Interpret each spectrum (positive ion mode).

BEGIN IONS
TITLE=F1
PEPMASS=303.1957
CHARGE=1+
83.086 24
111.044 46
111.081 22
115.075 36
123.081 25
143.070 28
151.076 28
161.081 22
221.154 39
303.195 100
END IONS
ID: The ion is C19H27O3+. Retention time: 569 s.
Peaks: 303.195 C19H27O3+ (precursor); 221.154 C14H21O2+ (loss of C5H6O); 151.076 C9H11O2+ (loss of C10H16O); 143.070 C7H11O3+ (loss of C12H16); 123.081 C8H11O+ (loss of C11H16O2); 115.075 C6H11O2+ (loss of C13H16O); 111.081 C7H11O+ (loss of C12H16O2); 111.044 C6H7O2+ (loss of C13H20O); 83.086 C6H11+

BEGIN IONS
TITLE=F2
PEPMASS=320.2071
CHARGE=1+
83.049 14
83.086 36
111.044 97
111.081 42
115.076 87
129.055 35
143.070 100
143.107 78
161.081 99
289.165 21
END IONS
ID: Ion C15H30NO6+, likely [M+NH4]+ of C15H26O6; structure open. Retention time: 569 s.
Peaks: 289.165 C14H25O6+ (loss of CH5N); 161.081 C7H13O4+ (loss of C8H17NO2); 143.107 C8H15O2+ (loss of C7H15NO4); 143.070 C7H11O3+ (loss of C8H19NO3); 129.055 C6H9O3+ (loss of C9H21NO3); 115.076 C6H11O2+; 111.081 C7H11O+; 111.044 C6H7O2+; 83.086 C6H11+; 83.049 C5H7O+

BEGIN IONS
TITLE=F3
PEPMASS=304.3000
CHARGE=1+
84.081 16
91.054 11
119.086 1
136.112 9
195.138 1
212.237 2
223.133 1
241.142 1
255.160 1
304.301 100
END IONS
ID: The ion is C21H38N+. Retention time: 570 s.
Peaks: 304.301 C21H38N+ (precursor); 212.237 C14H30N+ (loss of C7H8); 136.112 C9H14N+ (loss of C12H24); 119.086 C9H11+ (loss of C12H27N); 91.054 C7H7+; 84.081 C5H10N+

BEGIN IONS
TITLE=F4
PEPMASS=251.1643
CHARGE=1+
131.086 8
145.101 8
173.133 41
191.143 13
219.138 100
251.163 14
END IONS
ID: Ion C15H23O3+, likely [M+H]+ of C15H22O3; structure open. Retention time: 571 s.
Candidates for C15H22O3 [M+H]+, with the chance of each: C=C1C2CCC(C)(C)C1CCC(=O)C2C(=O)OC (0.06); 3-(2-adamantyl)-2-(methoxymethyl)prop-2-enoic acid, COCC(=CC1C2CC3CC(C2)CC1C3)C(=O)O (0.04); other (0.90)
Peaks: 251.163 C15H23O3+ (precursor); 219.138 C14H19O2+ (loss of CH4O); 191.143 C13H19O+ (loss of C2H4O2); 173.133 C13H17+ (loss of C2H6O3); 145.101 C11H13+ (loss of C4H10O3); 131.086 C10H11+ (loss of C5H12O3)

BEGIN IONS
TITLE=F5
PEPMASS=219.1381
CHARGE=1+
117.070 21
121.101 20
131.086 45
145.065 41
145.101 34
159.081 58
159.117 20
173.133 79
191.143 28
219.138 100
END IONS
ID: The ion is C14H19O2+. Retention time: 571 s.
Peaks: 219.138 C14H19O2+ (precursor); 191.143 C13H19O+ (loss of CO); 173.133 C13H17+ (loss of CH2O2); 159.117 C12H15+ (loss of C2H4O2); 159.081 C11H11O+ (loss of C3H8O); 145.101 C11H13+ (loss of C3H6O2); 145.065 C10H9O+ (loss of C4H10O); 131.086 C10H11+ (loss of C4H8O2); 121.101 C9H13+ (loss of C5H6O2); 117.070 C9H9+ (loss of C5H10O2)

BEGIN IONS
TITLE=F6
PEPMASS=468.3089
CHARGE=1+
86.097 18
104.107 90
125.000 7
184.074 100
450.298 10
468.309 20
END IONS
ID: Lipid: LPC 14:0 (C22H46NO7P, [M+H]+). Retention time: 571 s.
Peaks: 468.309 C22H47NO7P+ (precursor); 450.298 C22H45NO6P+ (loss of H2O); 184.074 C5H15NO4P+; 125.000 C2H6O4P+; 104.107 C5H14NO+; 86.097 C5H12N+

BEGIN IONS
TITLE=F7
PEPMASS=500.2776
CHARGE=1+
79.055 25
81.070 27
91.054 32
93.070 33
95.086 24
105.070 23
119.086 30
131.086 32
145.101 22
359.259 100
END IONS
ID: Fragments are those of a lysophosphatidylethanolamine. Mass fits LPE 20:5, C25H42NO7P, as [M+H]+. Retention time: 575 s.
Peaks: 359.259 C23H35O3+ (loss of C2H8NO4P); 145.101 C11H13+; 131.086 C10H11+; 119.086 C9H11+; 105.070 C8H9+; 95.086 C7H11+; 93.070 C7H9+; 91.054 C7H7+; 81.070 C6H9+; 79.055 C6H7+

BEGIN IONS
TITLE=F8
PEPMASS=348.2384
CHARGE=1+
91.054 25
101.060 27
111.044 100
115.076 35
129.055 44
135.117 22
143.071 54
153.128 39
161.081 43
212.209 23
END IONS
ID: Ion C17H34NO6+, likely [M+NH4]+ of C17H30O6; structure open. Likely class: Fatty Acyls. Retention time: 575 s.
Peaks: 161.081 C7H13O4+ (loss of C10H21NO2); 153.128 C10H17O+ (loss of C7H17NO5); 143.071 C7H11O3+; 135.117 C10H15+; 129.055 C6H9O3+; 115.076 C6H11O2+; 111.044 C6H7O2+; 101.060 C5H9O2+; 91.054 C7H7+

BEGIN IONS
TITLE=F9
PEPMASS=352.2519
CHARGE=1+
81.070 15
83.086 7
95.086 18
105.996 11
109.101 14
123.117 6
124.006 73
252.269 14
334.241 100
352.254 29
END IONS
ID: Ion C17H38NO4S+, likely [M+H]+ of C17H37NO4S; structure open. Likely class: Organic sulfonic acids and derivatives. Retention time: 576 s.
Candidates for C17H37NO4S [M+H]+, with the chance of each: Capnine, CC(C)CCCCCCCCCCCC(O)C(N)CS(=O)(=O)O (0.30); CCCCCCCCCCCCCCC(O)C(N)CS(=O)(=O)O (in silico) (0.08); other (0.62)
Peaks: 352.254 C17H38NO4S+ (precursor); 334.241 C17H36NO3S+ (loss of H2O); 252.269 C17H34N+ (loss of H4O4S); 124.006 C2H6NO3S+; 123.117 C9H15+; 109.101 C8H13+; 105.996 C2H4NO2S+; 95.086 C7H11+; 83.086 C6H11+; 81.070 C6H9+

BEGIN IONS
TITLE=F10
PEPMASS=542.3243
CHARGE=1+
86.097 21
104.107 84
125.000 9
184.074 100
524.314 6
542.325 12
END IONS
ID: Fragments are those of a lysophosphatidylcholine. Mass fits LPC 20:5, C28H48NO7P, as [M+H]+. The chain is known only by its carbons and double bonds. Retention time: 578 s.
Peaks: 542.325 C28H49NO7P+ (precursor); 524.314 C28H47NO6P+ (loss of H2O); 184.074 C5H15NO4P+; 125.000 C2H6O4P+; 104.107 C5H14NO+; 86.097 C5H12N+

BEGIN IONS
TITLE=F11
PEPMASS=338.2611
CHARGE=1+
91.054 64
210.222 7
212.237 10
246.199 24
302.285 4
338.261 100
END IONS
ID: The ion is C21H37ClN+. Likely class: Benzene and substituted derivatives. Retention time: 578 s.
Peaks: 338.261 C21H37ClN+ (precursor); 302.285 C21H36N+ (loss of HCl); 246.199 C14H29ClN+ (loss of C7H8); 212.237 C14H30N+ (loss of C7H7Cl); 210.222 C14H28N+ (loss of C7H9Cl); 91.054 C7H7+

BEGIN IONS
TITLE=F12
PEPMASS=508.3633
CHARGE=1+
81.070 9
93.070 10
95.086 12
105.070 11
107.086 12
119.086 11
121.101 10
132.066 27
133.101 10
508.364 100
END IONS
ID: Tentative composition C29H50NO6+. Retention time: 578 s.
Peaks: 508.364 C29H50NO6+ (precursor); 133.101 C10H13+; 132.066 C5H10NO3+; 121.101 C9H13+; 119.086 C9H11+; 107.086 C8H11+; 105.070 C8H9+; 95.086 C7H11+; 93.070 C7H9+; 81.070 C6H9+

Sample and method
Source given for the study: Ocean Environmental Samples
Instrument: Q Exactive
Method: Q Exactive LC-MS
Project: 220420 PlumesBlooms EnvMetabOrbi
